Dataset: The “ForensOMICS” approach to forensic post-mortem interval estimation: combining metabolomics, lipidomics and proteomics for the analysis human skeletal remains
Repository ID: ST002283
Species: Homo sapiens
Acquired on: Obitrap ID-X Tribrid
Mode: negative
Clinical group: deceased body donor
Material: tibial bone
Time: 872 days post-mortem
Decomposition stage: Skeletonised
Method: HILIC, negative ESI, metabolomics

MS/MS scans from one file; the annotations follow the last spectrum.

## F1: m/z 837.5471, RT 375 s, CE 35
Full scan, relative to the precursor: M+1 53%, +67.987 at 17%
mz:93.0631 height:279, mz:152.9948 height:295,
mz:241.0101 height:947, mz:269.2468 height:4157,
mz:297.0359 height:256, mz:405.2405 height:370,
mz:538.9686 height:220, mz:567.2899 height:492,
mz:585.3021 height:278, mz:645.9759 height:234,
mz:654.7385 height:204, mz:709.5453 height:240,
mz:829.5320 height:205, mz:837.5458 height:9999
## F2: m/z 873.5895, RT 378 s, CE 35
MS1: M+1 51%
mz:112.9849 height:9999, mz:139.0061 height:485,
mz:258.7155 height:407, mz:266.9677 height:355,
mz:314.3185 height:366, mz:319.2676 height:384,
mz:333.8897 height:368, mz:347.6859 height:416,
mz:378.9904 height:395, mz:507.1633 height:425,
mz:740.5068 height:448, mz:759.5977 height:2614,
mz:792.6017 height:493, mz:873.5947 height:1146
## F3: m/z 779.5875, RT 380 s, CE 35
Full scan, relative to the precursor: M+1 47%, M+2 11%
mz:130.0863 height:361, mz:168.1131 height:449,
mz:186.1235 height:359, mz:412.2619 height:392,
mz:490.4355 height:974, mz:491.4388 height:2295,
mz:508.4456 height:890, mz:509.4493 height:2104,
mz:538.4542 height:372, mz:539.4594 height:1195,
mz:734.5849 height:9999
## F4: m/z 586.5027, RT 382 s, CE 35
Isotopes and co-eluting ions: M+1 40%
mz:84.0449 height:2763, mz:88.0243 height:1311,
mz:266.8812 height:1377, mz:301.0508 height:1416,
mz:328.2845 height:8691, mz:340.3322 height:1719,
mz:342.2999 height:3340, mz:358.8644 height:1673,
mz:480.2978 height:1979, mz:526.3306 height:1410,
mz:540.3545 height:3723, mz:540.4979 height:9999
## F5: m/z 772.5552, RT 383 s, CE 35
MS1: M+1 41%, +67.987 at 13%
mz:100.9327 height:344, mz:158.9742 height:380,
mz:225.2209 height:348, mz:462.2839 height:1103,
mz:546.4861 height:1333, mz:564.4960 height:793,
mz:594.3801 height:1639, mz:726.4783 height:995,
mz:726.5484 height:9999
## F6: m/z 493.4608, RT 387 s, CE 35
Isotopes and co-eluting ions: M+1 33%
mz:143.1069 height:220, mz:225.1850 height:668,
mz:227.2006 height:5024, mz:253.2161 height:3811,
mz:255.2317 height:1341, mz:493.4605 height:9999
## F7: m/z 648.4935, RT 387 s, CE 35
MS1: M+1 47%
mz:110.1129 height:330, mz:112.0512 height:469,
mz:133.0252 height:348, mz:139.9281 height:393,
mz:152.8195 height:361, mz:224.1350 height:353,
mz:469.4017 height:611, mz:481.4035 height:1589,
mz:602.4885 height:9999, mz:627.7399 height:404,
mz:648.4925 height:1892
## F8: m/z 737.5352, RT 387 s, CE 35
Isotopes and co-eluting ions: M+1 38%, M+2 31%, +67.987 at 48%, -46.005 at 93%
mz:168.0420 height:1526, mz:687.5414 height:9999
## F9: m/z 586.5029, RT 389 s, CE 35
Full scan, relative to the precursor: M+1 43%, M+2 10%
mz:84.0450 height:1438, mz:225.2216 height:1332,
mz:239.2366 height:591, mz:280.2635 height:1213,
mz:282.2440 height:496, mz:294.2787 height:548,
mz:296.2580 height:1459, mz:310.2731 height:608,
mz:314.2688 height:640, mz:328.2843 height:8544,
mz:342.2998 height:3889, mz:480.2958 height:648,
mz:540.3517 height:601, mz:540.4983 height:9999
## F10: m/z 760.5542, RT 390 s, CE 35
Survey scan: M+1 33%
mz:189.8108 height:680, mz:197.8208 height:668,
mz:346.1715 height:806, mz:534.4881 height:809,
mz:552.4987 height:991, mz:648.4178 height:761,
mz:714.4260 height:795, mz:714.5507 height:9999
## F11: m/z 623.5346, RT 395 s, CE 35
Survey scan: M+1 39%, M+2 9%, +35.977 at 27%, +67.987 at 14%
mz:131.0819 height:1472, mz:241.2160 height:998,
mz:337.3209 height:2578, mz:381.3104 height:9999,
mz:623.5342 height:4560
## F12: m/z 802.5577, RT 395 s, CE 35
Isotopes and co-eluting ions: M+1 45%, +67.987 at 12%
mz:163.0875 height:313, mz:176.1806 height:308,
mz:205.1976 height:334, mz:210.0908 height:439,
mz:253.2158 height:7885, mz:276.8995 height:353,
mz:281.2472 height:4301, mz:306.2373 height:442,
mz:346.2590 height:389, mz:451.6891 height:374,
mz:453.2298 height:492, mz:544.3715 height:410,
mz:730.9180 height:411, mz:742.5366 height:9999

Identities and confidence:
F1 (837.5471): Fragments are those of a phosphatidylinositol. Mass fits PI 17:0_17:0, C43H83O13P, as [M-H]-.
Peak formulas, by exact mass: 152.9948 = C3H6O5P- | 241.0101 = C6H10O8P- | 269.2468 = C17H33O2- | 297.0359 = C9H14O9P- | 405.2405 = C27H33O3- | 567.2899 = C26H48O11P- | 585.3021 = C26H50O12P- | 837.5458 = C43H82O13P- precursor
F2 (873.5895): No confident match or formula.
F3 (779.5875): Unknown.
F4 (586.5027): Ion formula C34H68NO6-; adduct and structure open. Class: Sphingolipids. (p = 1.00).
Peak formulas, by exact mass: 84.0449 = C4H6NO- | 328.2845 = C19H38NO3- | 342.2999 = C20H40NO3- | 540.4979 = C33H66NO4- (CH2O2 lost)
F5 (772.5552): Ion formula C42H78NO11-; adduct and structure open. Class: Sphingolipids. (p = 0.98).
Peak formulas, by exact mass: 546.4861 = C35H64NO3- | 564.4960 = C35H66NO4- | 726.5484 = C41H76NO9- (CH2O2 lost)
F6 (493.4608): Tentative composition C32H61O3-. (p = 0.62).
Candidates for C32H62O3 [M-H]-, with the chance of each: [(Z,12R)-12-hydroxyoctadec-9-enyl] tetradecanoate, CCCCCCCCCCCCCC(=O)OCCCCCCCCC=CCC(O)CCCCCC (42%) | 14-hydroxytetradecyl (Z)-octadec-9-enoate, CCCCCCCCC=CCCCCCCCC(=O)OCCCCCCCCCCCCCCO (4%) | other (54%)
Peak formulas, by exact mass: 143.1069 = C8H15O2- | 225.1850 = C14H25O2- | 227.2006 = C14H27O2- | 253.2161 = C16H29O2- | 255.2317 = C16H31O2- | 493.4605 = C32H61O3- precursor
F7 (648.4935): Ion formula C37H66N3O6-; adduct and structure open. Class: Prenol lipids.
Peak formulas, by exact mass: 112.0512 = C4H6N3O- | 469.4017 = C32H53O2- (C5H13N3O4 lost) | 481.4035 = C33H53O2- (C4H13N3O4 lost) | 602.4885 = C36H64N3O4- (CH2O2 lost) | 648.4925 = C37H66N3O6- precursor
F8 (737.5352): No annotation.
F9 (586.5029): Ion formula C34H68NO6-; adduct and structure open. Class: Sphingolipids. (p = 1.00).
Peak formulas, by exact mass: 84.0450 = C4H6NO- | 225.2216 = C15H29O- | 239.2366 = C16H31O- | 280.2635 = C18H34NO- | 294.2787 = C19H36NO- | 296.2580 = C18H34NO2- | 310.2731 = C19H36NO2- | 314.2688 = C18H36NO3- | 328.2843 = C19H38NO3- | 342.2998 = C20H40NO3- | 540.4983 = C33H66NO4- (CH2O2 lost)
F10 (760.5542): Ion formula C41H78NO11-; adduct and structure open. Class: Sphingolipids.
Peak formulas, by exact mass: 714.5507 = C40H76NO9- (CH2O2 lost)
F11 (623.5346): Ion formula C37H71N2O5-; adduct and structure open. Class: Carboxylic acids and derivatives.
Peak formulas, by exact mass: 131.0819 = C5H11N2O2- | 241.2160 = C15H29O2- | 337.3209 = C21H41N2O- | 381.3104 = C22H41N2O3- | 623.5342 = C37H71N2O5- precursor
F12 (802.5577): Level 3: PC 16:1_18:1 | C42H80NO8P | [M+HCOO]-.
Peak formulas, by exact mass: 210.0908 = C14H12NO- | 253.2158 = C16H29O2- | 281.2472 = C18H33O2- | 742.5366 = C41H77NO8P- (C2H4O2 lost)
